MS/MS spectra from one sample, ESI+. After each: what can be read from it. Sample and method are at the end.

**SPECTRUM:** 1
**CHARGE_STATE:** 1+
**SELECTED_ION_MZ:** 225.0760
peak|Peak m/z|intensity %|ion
1|225.077|3|precursor
2|207.065|100|C11H11O4+ (loss of H2O)
3|192.042|12|C10H8O4+•
4|175.039|65|C10H7O3+ (loss of CH6O2)
5|165.055|16|
6|157.040|2|
7|155.070|4|C8H11O3+ (piece *c1cc(OC)c(O)c(OC)c1)
8|147.044|68|C9H7O2+ coumaroyl acylium
9|137.060|3|
10|123.044|8|C7H7O2+
11|119.049|39|C8H7O+
12|95.049|32|C6H7O+
13|91.054|7|C7H7+ benzyl/tropylium
14|67.054|4|
$$$$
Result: [M+H]+, C11H12O5, COc1cc(C=CC(=O)O)cc(OC)c1O, Sinapic acid [level 2]. Compound class: Phenylpropanoids and polyketides > Cinnamic acids and derivatives. RT 7.3 min. Collision energy 30.

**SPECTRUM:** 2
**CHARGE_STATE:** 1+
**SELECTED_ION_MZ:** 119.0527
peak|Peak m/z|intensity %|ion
1|119.053|100|precursor
2|91.054|4|
3|91.021|4|C3H7OS+ (loss of C2H4)
4|65.006|11|CH5OS+ (loss of C4H6)
5|62.990|4|CH3OS+ (loss of C4H8)
6|55.055|61|C4H7+ (loss of CH4OS)
$$$$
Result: Ion formula C5H11OS+; adduct and structure open. (p = 1.00). RT 7.3 min. Collision energy 30.
Chance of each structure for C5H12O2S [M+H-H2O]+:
0.09 1-methylsulfinylbutan-2-ol, CCC(O)CS(C)=O
0.05 3-methylsulfinylbutan-2-ol, CC(O)C(C)S(C)=O
0.03 4-methylsulfinylbutan-2-ol, CC(O)CCS(C)=O (in silico)
0.83 not listed

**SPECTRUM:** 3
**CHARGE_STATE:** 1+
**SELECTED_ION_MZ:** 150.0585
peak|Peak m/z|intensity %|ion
1|150.058|16|precursor
2|133.032|66|C5H9O2S+ (loss of NH3)
3|104.053|100|C4H10NS+ (loss of CH2O2)
4|102.055|24|C4H8NO2+ (loss of CH4S)
5|87.026|5|C4H7S+ (loss of CH5NO2)
6|74.060|5|C3H8NO+ (loss of C2H4OS)
7|74.024|2|C2H4NO2+ (loss of C3H8S)
8|61.011|23|C2H5S+ (loss of C3H7NO2)
9|56.050|67|C3H6N+ (loss of C2H6O2S)
$$$$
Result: C5H11NO2S, seen as [M+H]+. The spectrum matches Methionine, CSCCC(N)C(=O)O (MSI level 2). Belongs to Organic acids and derivatives > Carboxylic acids and derivatives. RT 7.3 min. Collision energy 30.

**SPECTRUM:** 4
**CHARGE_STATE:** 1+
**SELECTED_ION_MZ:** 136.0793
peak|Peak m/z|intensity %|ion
1|136.079|3|precursor
2|119.053|15|C5H11OS+ (loss of NH3)
3|101.042|6|C5H9S+ (loss of H2O + NH3)
4|72.081|100|C4H10N+ (loss of CH4OS)
5|70.065|10|C4H8N+ (loss of CH6OS)
$$$$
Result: Ion formula C5H14NOS+; adduct and structure open. (p = 1.00). RT 7.3 min. Collision energy 30.

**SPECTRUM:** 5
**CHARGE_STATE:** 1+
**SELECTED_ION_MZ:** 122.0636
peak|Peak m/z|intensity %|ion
1|122.063|3|precursor
2|105.037|100|C4H9OS+ (loss of NH3)
3|89.983|2|
4|77.006|4|
5|62.990|4|
6|58.065|4|
$$$$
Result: Ion formula C4H12NOS+; adduct and structure open. (p = 1.00). RT 7.4 min. Collision energy 30.

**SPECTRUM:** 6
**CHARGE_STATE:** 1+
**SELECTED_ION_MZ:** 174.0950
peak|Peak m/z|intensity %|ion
1|174.095|100|precursor
2|153.038|1|
3|129.997|1|
4|110.097|62|C7H12N+ (loss of CH4OS)
5|105.900|1|
6|93.070|21|C7H9+ (loss of CH7NOS)
7|83.086|6|C6H11+ (loss of C2H5NOS)
8|81.070|6|C6H9+ (loss of C2H7NOS)
9|69.070|13|C5H9+
10|68.050|2|
11|67.054|5|C5H7+
12|65.006|11|CH5OS+
13|55.055|2|
14|52.946|1|
$$$$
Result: C8H16NOS+; most likely C8H15NOS as [M+H]+. No structure assigned. (p = 0.99). RT 7.3 min. Collision energy 30.
Chance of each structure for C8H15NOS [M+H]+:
0.32 Diptocarpilidine, C[S+]([O-])CCCCCCC#N
0.15 7-methylthioheptanonitrile oxide, CSCCCCCCC#[N+][O-]
0.53 not listed

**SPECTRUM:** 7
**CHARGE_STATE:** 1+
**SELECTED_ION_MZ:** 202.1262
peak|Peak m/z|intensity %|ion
1|202.126|100|precursor
2|143.082|2|
3|138.128|39|C9H16N+ (loss of CH4OS)
4|121.101|7|C9H13+ (loss of CH7NOS)
5|113.021|1|
6|96.081|6|C6H10N+
7|95.086|4|C7H11+
8|93.070|16|C7H9+
9|82.065|6|C5H8N+
10|81.070|4|C6H9+
11|79.054|5|C6H7+
12|72.081|2|
13|65.006|8|
14|58.065|2|
$$$$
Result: Level 3: C10H19NOS | [M+H]+ | 9-methanesulfinylnonanenitrile or isomer | CS(=O)CCCCCCCCC#N. Class: Organosulfur compounds / Sulfoxides. RT 7.4 min. Collision energy 30.

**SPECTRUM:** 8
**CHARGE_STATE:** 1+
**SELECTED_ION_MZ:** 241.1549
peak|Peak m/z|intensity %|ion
1|241.155|100|precursor
2|196.097|1|C10H14NO3+ (loss of C2H7N)
3|128.107|1|C7H14NO+
4|58.065|1|C3H8N+
$$$$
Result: Ion formula C12H21N2O3+; adduct and structure open. (p = 0.96). RT 7.3 min. Collision energy 30.

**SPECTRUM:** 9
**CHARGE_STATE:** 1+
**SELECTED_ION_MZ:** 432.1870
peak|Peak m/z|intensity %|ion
1|382.249|4|
2|225.076|44|C11H13O5+
3|215.032|25|
4|208.118|6|C8H18NO5+
5|207.065|100|C11H11O4+
6|175.039|10|C10H7O3+
7|169.192|5|
8|160.122|5|
9|134.840|4|
10|129.147|4|
$$$$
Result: C19H30NO10+; most likely C19H26O10 as [M+NH4]+. No structure assigned. (p = 0.94). RT 7.3 min. Collision energy 30.
Chance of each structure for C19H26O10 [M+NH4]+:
0.13 CCOC1OC(COC(=O)C=Cc2cc(OC)c(O)c(OC)c2)C(O)C(O)C1O (in silico)
0.05 CCOC1OC(CO)C(O)C(O)C1OC(=O)C=Cc1cc(OC)c(O)c(OC)c1
0.82 not listed

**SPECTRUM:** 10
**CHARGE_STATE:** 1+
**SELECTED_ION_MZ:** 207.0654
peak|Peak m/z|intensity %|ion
1|207.065|78|precursor
2|192.042|20|C10H8O4+•
3|179.070|5|C10H11O3+ (loss of CO)
4|175.039|100|C10H7O3+ (loss of CH4O)
5|164.047|2|
6|157.040|6|
7|147.044|51|C9H7O2+ (loss of C2H4O2)
8|119.049|46|C8H7O+ (loss of C3H4O3)
9|91.054|14|C7H7+
$$$$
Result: Ion formula C11H11O4+; adduct and structure open. Likely class: Cinnamic acids and derivatives. May be an in-source fragment. (p = 1.00). RT 7.4 min. Collision energy 30.

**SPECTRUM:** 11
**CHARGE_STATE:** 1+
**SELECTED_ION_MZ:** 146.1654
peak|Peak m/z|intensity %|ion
1|146.166|10|precursor
2|129.138|15|C7H17N2+ (loss of NH3)
3|128.070|4|
4|112.112|26|
5|101.042|4|
6|87.026|11|
7|86.060|15|
8|86.032|5|
9|82.065|6|
10|75.092|3|C3H11N2+ (loss of C4H9N)
11|72.081|100|C4H10N+ (piece *CCCCN)
12|61.011|13|
13|58.065|4|C3H8N+ (loss of C4H12N2)
14|55.055|13|C4H7+ (loss of C3H13N3)
$$$$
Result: [M+H]+, C7H19N3, NCCCCNCCCN, spermidine [level 2]. Belongs to Organic nitrogen compounds > Organonitrogen compounds. RT 7.4 min. Collision energy 30.

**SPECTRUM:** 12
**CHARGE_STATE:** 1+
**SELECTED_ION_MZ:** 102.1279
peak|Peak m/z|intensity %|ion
1|102.128|100|precursor
2|74.097|19|C4H12N+ (loss of C2H4)
3|74.060|1|
4|72.081|3|C4H10N+ (loss of C2H6)
5|58.065|11|C3H8N+ (loss of C3H8)
6|56.058|1|
7|56.050|3|
$$$$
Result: Ion formula C6H16N+; adduct and structure open. Likely class: Organonitrogen compounds. (p = 1.00). RT 7.3 min. Collision energy 30.

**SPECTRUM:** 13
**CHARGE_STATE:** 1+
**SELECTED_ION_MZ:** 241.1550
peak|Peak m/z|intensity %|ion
1|241.155|100|precursor
2|196.096|1|C10H14NO3+ (loss of C2H7N)
3|128.107|1|C7H14NO+
4|84.081|1|C5H10N+
5|58.065|1|C3H8N+
$$$$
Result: Ion formula C12H21N2O3+; adduct and structure open. (p = 0.98). RT 7.5 min. Collision energy 30.

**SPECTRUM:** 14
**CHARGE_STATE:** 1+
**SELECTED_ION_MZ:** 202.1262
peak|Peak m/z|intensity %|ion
1|202.126|100|precursor
2|138.128|33|C9H16N+ (piece *CCCCCCCCC#N)
3|121.101|6|C9H13+ (loss of CH7NOS)
4|96.081|5|C6H10N+ (piece *CCCCCC#N)
5|95.086|3|C7H11+
6|93.070|14|C7H9+
7|82.065|5|C5H8N+ (piece *CCCCC#N)
8|81.070|3|C6H9+
9|79.054|4|C6H7+
10|72.081|2|
11|70.065|1|
12|67.054|1|
13|65.006|7|
14|58.065|2|
$$$$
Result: Neutral formula C10H19NOS ([M+H]+); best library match 9-methanesulfinylnonanenitrile, SMILES CS(=O)CCCCCCCCC#N. Regioisomers cannot be ruled out by MS2. Compound class: Organosulfur compounds > Sulfoxides. RT 7.4 min. Collision energy 30.

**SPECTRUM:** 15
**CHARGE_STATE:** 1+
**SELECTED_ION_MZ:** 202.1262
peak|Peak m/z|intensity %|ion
1|202.126|100|precursor
2|138.128|37|C9H16N+ (piece *CCCCCCCCC#N)
3|121.101|7|C9H13+ (loss of CH7NOS)
4|96.081|6|C6H10N+ (piece *CCCCCC#N)
5|95.086|4|C7H11+
6|93.070|15|C7H9+
7|82.065|6|C5H8N+ (piece *CCCCC#N)
8|81.070|3|C6H9+
9|79.054|4|C6H7+
10|72.081|2|
11|70.065|1|
12|67.054|2|
13|65.006|8|
14|58.065|2|
$$$$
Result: Putatively 9-methanesulfinylnonanenitrile (C10H19NOS, [M+H]+): CS(=O)CCCCCCCCC#N. (Sulfoxides). RT 7.3 min. Collision energy 30.

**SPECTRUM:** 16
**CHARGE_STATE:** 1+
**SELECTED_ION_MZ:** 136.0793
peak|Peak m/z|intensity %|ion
1|119.053|9|C5H11OS+ (loss of NH3)
2|101.043|3|
3|72.081|100|C4H10N+ (loss of CH4OS)
4|70.065|6|C4H8N+ (loss of CH6OS)
$$$$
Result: C5H14NOS+; most likely C5H13NOS as [M+H]+. No structure assigned. (p = 0.99). RT 7.4 min. Collision energy 30.
Chance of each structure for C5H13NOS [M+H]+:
0.30 4-methylsulfinylbutan-1-amine, CS(=O)CCCCN
0.70 not listed

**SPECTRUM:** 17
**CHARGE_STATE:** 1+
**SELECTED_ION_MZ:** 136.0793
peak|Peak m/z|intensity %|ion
1|136.079|2|precursor
2|119.052|9|C5H11OS+ (loss of NH3)
3|101.042|2|
4|72.081|100|C4H10N+ (loss of CH4OS)
5|70.065|8|C4H8N+ (loss of CH6OS)
$$$$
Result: C5H14NOS+; most likely C5H13NOS as [M+H]+. No structure assigned. (p = 0.99). RT 7.4 min. Collision energy 30.
Chance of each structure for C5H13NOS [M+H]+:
0.30 4-methylsulfinylbutan-1-amine, CS(=O)CCCCN
0.70 not listed

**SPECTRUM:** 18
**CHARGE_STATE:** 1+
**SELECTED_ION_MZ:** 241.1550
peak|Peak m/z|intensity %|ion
1|241.155|100|precursor
2|196.097|1|C10H14NO3+ (loss of C2H7N)
3|196.064|1|
4|128.107|1|C7H14NO+
5|84.081|1|C5H10N+
6|58.066|1|C3H8N+
$$$$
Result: Ion formula C12H21N2O3+; adduct and structure open. (p = 0.97). RT 7.3 min. Collision energy 30.

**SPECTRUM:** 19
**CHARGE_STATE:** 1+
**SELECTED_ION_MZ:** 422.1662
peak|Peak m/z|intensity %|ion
1|243.087|8|C11H15O6+
2|229.071|10|C10H13O6+
3|211.060|12|C10H11O5+
4|165.055|19|C9H9O3+
5|155.070|100|C8H11O3+
6|147.044|25|C9H7O2+
7|141.055|5|C7H9O3+
8|125.060|7|C7H9O2+
9|123.044|72|C7H7O2+
10|119.049|5|C8H7O+
11|105.034|5|C7H5O+
12|95.049|14|C6H7O+
13|85.029|5|C4H5O2+
14|67.054|21|C5H7+
$$$$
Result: C17H28NO11+; most likely C17H24O11 as [M+NH4]+. No structure assigned. (p = 0.99). RT 7.4 min. Collision energy 30.

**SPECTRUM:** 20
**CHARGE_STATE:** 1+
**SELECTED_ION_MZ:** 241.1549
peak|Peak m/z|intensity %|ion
1|241.155|100|precursor
2|214.046|1|
3|196.096|1|C10H14NO3+ (loss of C2H7N)
4|128.107|1|C7H14NO+
5|84.081|1|C5H10N+
6|58.065|1|C3H8N+
$$$$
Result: Ion formula C12H21N2O3+; adduct and structure open. (p = 0.96). RT 7.4 min. Collision energy 30.

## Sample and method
Species: Arabidopsis thaliana
Acquired on: Thermo Q Exactive HF hybrid Orbitrap
Sample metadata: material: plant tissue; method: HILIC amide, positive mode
Study: Arabidopsis Nit1 knockout metabolomics
Repository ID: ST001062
